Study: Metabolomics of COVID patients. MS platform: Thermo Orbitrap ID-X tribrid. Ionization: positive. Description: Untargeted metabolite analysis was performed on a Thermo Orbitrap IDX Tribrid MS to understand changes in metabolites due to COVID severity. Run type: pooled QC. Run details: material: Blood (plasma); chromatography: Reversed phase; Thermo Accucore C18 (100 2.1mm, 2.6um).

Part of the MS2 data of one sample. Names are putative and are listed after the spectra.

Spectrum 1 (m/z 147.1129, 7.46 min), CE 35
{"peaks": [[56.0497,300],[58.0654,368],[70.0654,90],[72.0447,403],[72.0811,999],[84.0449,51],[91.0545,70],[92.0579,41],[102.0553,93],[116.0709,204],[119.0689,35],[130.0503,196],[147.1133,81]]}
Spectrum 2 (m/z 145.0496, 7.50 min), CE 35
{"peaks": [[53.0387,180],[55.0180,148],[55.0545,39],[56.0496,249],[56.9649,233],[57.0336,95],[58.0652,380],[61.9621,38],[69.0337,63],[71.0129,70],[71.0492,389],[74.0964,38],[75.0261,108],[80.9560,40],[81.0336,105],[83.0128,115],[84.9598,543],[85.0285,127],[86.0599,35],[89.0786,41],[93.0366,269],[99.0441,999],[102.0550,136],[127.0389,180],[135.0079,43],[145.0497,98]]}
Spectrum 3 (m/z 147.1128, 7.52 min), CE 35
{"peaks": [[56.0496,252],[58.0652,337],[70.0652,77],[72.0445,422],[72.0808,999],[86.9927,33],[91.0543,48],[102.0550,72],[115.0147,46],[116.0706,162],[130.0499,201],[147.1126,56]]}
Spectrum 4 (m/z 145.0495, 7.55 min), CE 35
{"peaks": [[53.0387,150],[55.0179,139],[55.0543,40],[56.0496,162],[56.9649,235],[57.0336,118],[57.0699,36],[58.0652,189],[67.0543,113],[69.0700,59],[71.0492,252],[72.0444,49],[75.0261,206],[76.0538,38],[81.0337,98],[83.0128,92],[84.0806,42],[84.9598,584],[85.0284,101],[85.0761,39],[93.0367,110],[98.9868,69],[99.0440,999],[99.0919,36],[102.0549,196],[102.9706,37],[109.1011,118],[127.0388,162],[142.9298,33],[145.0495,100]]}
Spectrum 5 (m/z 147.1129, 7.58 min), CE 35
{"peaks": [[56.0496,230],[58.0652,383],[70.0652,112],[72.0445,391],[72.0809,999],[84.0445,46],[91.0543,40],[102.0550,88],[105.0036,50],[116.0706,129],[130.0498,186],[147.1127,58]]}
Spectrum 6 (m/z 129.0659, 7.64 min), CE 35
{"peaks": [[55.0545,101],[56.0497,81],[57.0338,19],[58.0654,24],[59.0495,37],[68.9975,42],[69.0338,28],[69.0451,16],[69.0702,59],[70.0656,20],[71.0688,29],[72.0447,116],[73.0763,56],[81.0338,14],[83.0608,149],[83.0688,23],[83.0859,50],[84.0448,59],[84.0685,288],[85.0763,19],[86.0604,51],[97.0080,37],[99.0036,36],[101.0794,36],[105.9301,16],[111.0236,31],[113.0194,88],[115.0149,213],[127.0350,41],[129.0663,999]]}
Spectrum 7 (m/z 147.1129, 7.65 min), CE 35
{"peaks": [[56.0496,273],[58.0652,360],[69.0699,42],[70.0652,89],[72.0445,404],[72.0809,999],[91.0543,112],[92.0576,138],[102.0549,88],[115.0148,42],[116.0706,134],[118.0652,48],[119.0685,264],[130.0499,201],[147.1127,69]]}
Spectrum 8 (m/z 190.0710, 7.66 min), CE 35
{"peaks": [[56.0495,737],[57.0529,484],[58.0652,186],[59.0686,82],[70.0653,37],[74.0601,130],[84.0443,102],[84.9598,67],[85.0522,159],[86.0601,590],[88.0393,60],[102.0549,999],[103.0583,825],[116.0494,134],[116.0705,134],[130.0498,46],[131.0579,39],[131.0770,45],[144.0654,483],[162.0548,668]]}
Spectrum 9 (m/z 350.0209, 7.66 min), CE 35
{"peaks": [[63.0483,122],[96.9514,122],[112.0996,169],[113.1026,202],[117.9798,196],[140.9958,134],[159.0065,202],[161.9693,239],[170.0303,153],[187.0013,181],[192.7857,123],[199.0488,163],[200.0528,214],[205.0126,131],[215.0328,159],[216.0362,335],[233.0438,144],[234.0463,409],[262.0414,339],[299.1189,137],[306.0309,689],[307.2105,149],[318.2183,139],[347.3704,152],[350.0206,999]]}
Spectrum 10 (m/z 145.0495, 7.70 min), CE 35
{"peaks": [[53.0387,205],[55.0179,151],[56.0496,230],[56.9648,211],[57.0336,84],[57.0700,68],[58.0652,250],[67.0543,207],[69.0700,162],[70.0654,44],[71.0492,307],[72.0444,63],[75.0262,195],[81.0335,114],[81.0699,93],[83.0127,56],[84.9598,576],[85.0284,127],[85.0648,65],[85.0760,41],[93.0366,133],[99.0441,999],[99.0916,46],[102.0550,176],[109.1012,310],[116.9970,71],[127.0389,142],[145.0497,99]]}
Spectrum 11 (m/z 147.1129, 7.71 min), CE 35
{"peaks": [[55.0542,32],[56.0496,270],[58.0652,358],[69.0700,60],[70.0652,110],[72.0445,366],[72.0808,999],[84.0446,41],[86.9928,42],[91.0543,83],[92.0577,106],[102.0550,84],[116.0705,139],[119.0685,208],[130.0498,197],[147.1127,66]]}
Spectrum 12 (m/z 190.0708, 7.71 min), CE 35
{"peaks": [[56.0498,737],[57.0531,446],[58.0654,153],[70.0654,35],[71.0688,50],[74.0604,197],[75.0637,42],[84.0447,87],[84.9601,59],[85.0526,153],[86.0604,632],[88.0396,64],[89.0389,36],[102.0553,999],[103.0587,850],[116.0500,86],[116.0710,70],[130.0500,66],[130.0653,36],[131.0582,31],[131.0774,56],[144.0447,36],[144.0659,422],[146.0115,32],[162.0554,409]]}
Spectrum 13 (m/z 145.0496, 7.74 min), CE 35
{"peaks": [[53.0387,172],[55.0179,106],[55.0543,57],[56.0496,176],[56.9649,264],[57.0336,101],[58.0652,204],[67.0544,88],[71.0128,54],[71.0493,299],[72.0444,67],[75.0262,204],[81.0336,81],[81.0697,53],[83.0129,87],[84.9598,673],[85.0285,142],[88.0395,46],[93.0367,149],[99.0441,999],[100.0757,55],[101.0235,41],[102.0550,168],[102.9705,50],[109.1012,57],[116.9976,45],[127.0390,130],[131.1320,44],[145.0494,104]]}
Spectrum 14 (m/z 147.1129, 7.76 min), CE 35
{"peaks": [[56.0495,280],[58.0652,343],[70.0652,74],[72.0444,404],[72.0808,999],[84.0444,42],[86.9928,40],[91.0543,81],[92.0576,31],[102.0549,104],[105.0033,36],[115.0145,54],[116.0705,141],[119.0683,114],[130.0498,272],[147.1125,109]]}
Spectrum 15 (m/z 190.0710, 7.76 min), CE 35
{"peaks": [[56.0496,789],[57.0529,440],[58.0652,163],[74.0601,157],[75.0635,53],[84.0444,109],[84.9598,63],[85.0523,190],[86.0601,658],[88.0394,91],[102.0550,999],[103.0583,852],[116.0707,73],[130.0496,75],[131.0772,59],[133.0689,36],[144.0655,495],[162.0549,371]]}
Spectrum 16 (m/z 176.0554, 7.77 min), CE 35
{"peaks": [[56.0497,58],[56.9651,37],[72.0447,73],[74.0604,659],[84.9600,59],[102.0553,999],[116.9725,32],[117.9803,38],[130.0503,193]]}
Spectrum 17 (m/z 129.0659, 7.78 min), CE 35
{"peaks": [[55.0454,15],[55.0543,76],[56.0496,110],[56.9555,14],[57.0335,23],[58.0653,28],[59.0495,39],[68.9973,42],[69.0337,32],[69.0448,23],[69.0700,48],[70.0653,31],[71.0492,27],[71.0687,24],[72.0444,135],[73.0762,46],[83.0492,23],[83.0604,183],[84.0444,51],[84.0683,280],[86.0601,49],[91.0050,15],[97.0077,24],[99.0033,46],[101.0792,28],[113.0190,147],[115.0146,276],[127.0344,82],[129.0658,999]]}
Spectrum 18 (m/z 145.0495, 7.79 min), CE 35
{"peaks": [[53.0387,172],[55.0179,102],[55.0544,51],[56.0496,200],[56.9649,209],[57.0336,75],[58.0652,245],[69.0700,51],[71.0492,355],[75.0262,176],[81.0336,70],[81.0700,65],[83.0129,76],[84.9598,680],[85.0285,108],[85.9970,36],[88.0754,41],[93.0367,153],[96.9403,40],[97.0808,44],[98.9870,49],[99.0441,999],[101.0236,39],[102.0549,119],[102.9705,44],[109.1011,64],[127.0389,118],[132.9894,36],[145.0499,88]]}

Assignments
1 (147.1129): The ion is C6H15N2O2+.
Annotated peaks: 56.0497: C3H6N+ (C3H9NO2 lost); 58.0654: C3H8N+ (C3H7NO2 lost); 70.0654: C4H8N+ (C2H7NO2 lost); 72.0447: C3H6NO+ (C3H9NO lost); 72.0811: C4H10N+ (C2H5NO2 lost); 84.0449: C4H6NO+ (C2H9NO lost); 102.0553: C4H8NO2+ (C2H7N lost); 116.0709: C5H10NO2+ (CH5N lost); 147.1133: C6H15N2O2+ (precursor)
2 (145.0496): The ion is C6H9O4+.
Annotated peaks: 53.0387: C4H5+ (C2H4O4 lost); 55.0180: C3H3O+ (C3H6O3 lost); 57.0336: C3H5O+ (C3H4O3 lost); 69.0337: C4H5O+ (C2H4O3 lost); 71.0129: C3H3O2+ (C3H6O2 lost); 71.0492: C4H7O+ (C2H2O3 lost); 81.0336: C5H5O+ (CH2O2 + H2O lost); 83.0128: C4H3O2+ (C2H6O2 lost); 85.0285: C4H5O2+ (C2H4O2 lost); 99.0441: C5H7O2+ (CH2O2 lost); 127.0389: C6H7O3+ (H2O lost); 145.0497: C6H9O4+ (precursor)
3 (147.1128): The ion is C6H15N2O2+.
Annotated peaks: 56.0496: C3H6N+ (C3H9NO2 lost); 58.0652: C3H8N+ (C3H7NO2 lost); 70.0652: C4H8N+ (C2H7NO2 lost); 72.0445: C3H6NO+ (C3H9NO lost); 72.0808: C4H10N+ (C2H5NO2 lost); 102.0550: C4H8NO2+ (C2H7N lost); 116.0706: C5H10NO2+ (CH5N lost); 147.1126: C6H15N2O2+ (precursor)
4 (145.0495): The ion is C6H9O4+.
Annotated peaks: 53.0387: C4H5+ (C2H4O4 lost); 55.0179: C3H3O+ (C3H6O3 lost); 57.0336: C3H5O+ (C3H4O3 lost); 67.0543: C5H7+ (CH2O4 lost); 71.0492: C4H7O+ (C2H2O3 lost); 81.0337: C5H5O+ (CH2O2 + H2O lost); 83.0128: C4H3O2+ (C2H6O2 lost); 85.0284: C4H5O2+ (C2H4O2 lost); 99.0440: C5H7O2+ (CH2O2 lost); 127.0388: C6H7O3+ (H2O lost); 145.0495: C6H9O4+ (precursor)
5 (147.1129): The ion is C6H15N2O2+.
Annotated peaks: 56.0496: C3H6N+ (C3H9NO2 lost); 58.0652: C3H8N+ (C3H7NO2 lost); 70.0652: C4H8N+ (C2H7NO2 lost); 72.0445: C3H6NO+ (C3H9NO lost); 72.0809: C4H10N+ (C2H5NO2 lost); 84.0445: C4H6NO+ (C2H9NO lost); 102.0550: C4H8NO2+ (C2H7N lost); 116.0706: C5H10NO2+ (CH5N lost); 147.1127: C6H15N2O2+ (precursor)
6 (129.0659): The ion is C5H9N2O2+.
Annotated peaks: 55.0545: C4H7+ (CH2N2O2 lost); 56.0497: C3H6N+ (C2H3NO2 lost); 57.0338: C3H5O+ (C2H4N2O lost); 58.0654: C3H8N+ (C2HNO2 lost); 59.0495: C3H7O+ (C2H2N2O lost); 68.9975: C3HO2+ (C2H8N2 lost); 69.0338: C4H5O+ (CH4N2O lost); 69.0451: C3H5N2+ (C2H4O2 lost); 70.0656: C4H8N+ (CHNO2 lost); 72.0447: C3H6NO+ (C2H3NO lost); 73.0763: C3H9N2+ (C2O2 lost); 83.0608: C4H7N2+ (CH2O2 lost); 84.0448: C4H6NO+ (CH3NO lost); 85.0763: C4H9N2+ (CO2 lost); 86.0604: C4H8NO+ (HNCO lost); 129.0663: C5H9N2O2+ (precursor)
7 (147.1129): The ion is C6H15N2O2+.
Annotated peaks: 56.0496: C3H6N+ (C3H9NO2 lost); 58.0652: C3H8N+ (C3H7NO2 lost); 69.0699: C5H9+ (CH6N2O2 lost); 70.0652: C4H8N+ (C2H7NO2 lost); 72.0445: C3H6NO+ (C3H9NO lost); 72.0809: C4H10N+ (C2H5NO2 lost); 102.0549: C4H8NO2+ (C2H7N lost); 116.0706: C5H10NO2+ (CH5N lost); 147.1127: C6H15N2O2+ (precursor)
8 (190.0710): The ion is C7H12NO5+.
Annotated peaks: 56.0495: C3H6N+; 58.0652: C3H8N+; 74.0601: C3H8NO+; 84.0443: C4H6NO+; 86.0601: C4H8NO+; 88.0393: C3H6NO2+; 102.0549: C4H8NO2+ (C3H4O3 lost); 116.0705: C5H10NO2+ (C2H2O3 lost); 130.0498: C5H8NO3+ (C2H4O2 lost); 144.0654: C6H10NO3+ (CH2O2 lost)
9 (350.0209): No annotation.
10 (145.0495): The ion is C6H9O4+.
Annotated peaks: 53.0387: C4H5+ (C2H4O4 lost); 55.0179: C3H3O+ (C3H6O3 lost); 57.0336: C3H5O+ (C3H4O3 lost); 57.0700: C4H9+ (C2O4 lost); 67.0543: C5H7+ (CH2O4 lost); 71.0492: C4H7O+ (C2H2O3 lost); 81.0335: C5H5O+ (CH2O2 + H2O lost); 83.0127: C4H3O2+ (C2H6O2 lost); 85.0284: C4H5O2+ (C2H4O2 lost); 99.0441: C5H7O2+ (CH2O2 lost); 127.0389: C6H7O3+ (H2O lost); 145.0497: C6H9O4+ (precursor)
11 (147.1129): The ion is C6H15N2O2+.
Annotated peaks: 56.0496: C3H6N+ (C3H9NO2 lost); 58.0652: C3H8N+ (C3H7NO2 lost); 69.0700: C5H9+ (CH6N2O2 lost); 70.0652: C4H8N+ (C2H7NO2 lost); 72.0445: C3H6NO+ (C3H9NO lost); 72.0808: C4H10N+ (C2H5NO2 lost); 84.0446: C4H6NO+ (C2H9NO lost); 102.0550: C4H8NO2+ (C2H7N lost); 116.0705: C5H10NO2+ (CH5N lost); 147.1127: C6H15N2O2+ (precursor)
12 (190.0708): The ion is C7H12NO5+.
Annotated peaks: 56.0498: C3H6N+; 58.0654: C3H8N+; 74.0604: C3H8NO+; 84.0447: C4H6NO+; 86.0604: C4H8NO+; 88.0396: C3H6NO2+; 102.0553: C4H8NO2+ (C3H4O3 lost); 116.0710: C5H10NO2+ (C2H2O3 lost); 130.0500: C5H8NO3+ (C2H4O2 lost); 144.0659: C6H10NO3+ (CH2O2 lost)
13 (145.0496): The ion is C6H9O4+.
Annotated peaks: 53.0387: C4H5+ (C2H4O4 lost); 55.0179: C3H3O+ (C3H6O3 lost); 55.0543: C4H7+ (C2H2O4 lost); 57.0336: C3H5O+ (C3H4O3 lost); 67.0544: C5H7+ (CH2O4 lost); 71.0128: C3H3O2+ (C3H6O2 lost); 71.0493: C4H7O+ (C2H2O3 lost); 81.0336: C5H5O+ (CH2O2 + H2O lost); 83.0129: C4H3O2+ (C2H6O2 lost); 85.0285: C4H5O2+ (C2H4O2 lost); 99.0441: C5H7O2+ (CH2O2 lost); 101.0235: C4H5O3+ (C2H4O lost); 127.0390: C6H7O3+ (H2O lost); 145.0494: C6H9O4+ (precursor)
14 (147.1129): The ion is C6H15N2O2+.
Annotated peaks: 56.0495: C3H6N+ (C3H9NO2 lost); 58.0652: C3H8N+ (C3H7NO2 lost); 70.0652: C4H8N+ (C2H7NO2 lost); 72.0444: C3H6NO+ (C3H9NO lost); 72.0808: C4H10N+ (C2H5NO2 lost); 84.0444: C4H6NO+ (C2H9NO lost); 102.0549: C4H8NO2+ (C2H7N lost); 116.0705: C5H10NO2+ (CH5N lost); 147.1125: C6H15N2O2+ (precursor)
15 (190.0710): The ion is C7H12NO5+.
Annotated peaks: 56.0496: C3H6N+; 58.0652: C3H8N+; 74.0601: C3H8NO+; 84.0444: C4H6NO+; 86.0601: C4H8NO+; 88.0394: C3H6NO2+; 102.0550: C4H8NO2+ (C3H4O3 lost); 116.0707: C5H10NO2+ (C2H2O3 lost); 130.0496: C5H8NO3+ (C2H4O2 lost); 144.0655: C6H10NO3+ (CH2O2 lost)
16 (176.0554): Ion C6H10NO5+, likely [M+H]+ of C6H9NO5; structure open. Likely class: Carboxylic acids and derivatives.
Possible structures for C6H9NO5 [M+H]+ (probability): 2-[carboxymethyl(2-oxoethyl)amino]acetic acid, O=CCN(CC(=O)O)CC(=O)O (0.10); other (0.90)
Annotated peaks: 56.0497: C3H6N+; 72.0447: C3H6NO+; 74.0604: C3H8NO+; 102.0553: C4H8NO2+ (C2H2O3 lost); 130.0503: C5H8NO3+ (CH2O2 lost)
17 (129.0659): The ion is C5H9N2O2+.
Annotated peaks: 55.0543: C4H7+ (CH2N2O2 lost); 56.0496: C3H6N+ (C2H3NO2 lost); 57.0335: C3H5O+ (C2H4N2O lost); 58.0653: C3H8N+ (C2HNO2 lost); 59.0495: C3H7O+ (C2H2N2O lost); 68.9973: C3HO2+ (C2H8N2 lost); 69.0337: C4H5O+ (CH4N2O lost); 69.0448: C3H5N2+ (C2H4O2 lost); 70.0653: C4H8N+ (CHNO2 lost); 71.0492: C4H7O+ (CH2N2O lost); 72.0444: C3H6NO+ (C2H3NO lost); 73.0762: C3H9N2+ (C2O2 lost); 83.0604: C4H7N2+ (CH2O2 lost); 84.0444: C4H6NO+ (CH3NO lost); 86.0601: C4H8NO+ (HNCO lost); 129.0658: C5H9N2O2+ (precursor)
18 (145.0495): The ion is C6H9O4+.
Annotated peaks: 53.0387: C4H5+ (C2H4O4 lost); 55.0179: C3H3O+ (C3H6O3 lost); 55.0544: C4H7+ (C2H2O4 lost); 57.0336: C3H5O+ (C3H4O3 lost); 71.0492: C4H7O+ (C2H2O3 lost); 81.0336: C5H5O+ (CH2O2 + H2O lost); 83.0129: C4H3O2+ (C2H6O2 lost); 85.0285: C4H5O2+ (C2H4O2 lost); 99.0441: C5H7O2+ (CH2O2 lost); 127.0389: C6H7O3+ (H2O lost); 145.0499: C6H9O4+ (precursor)
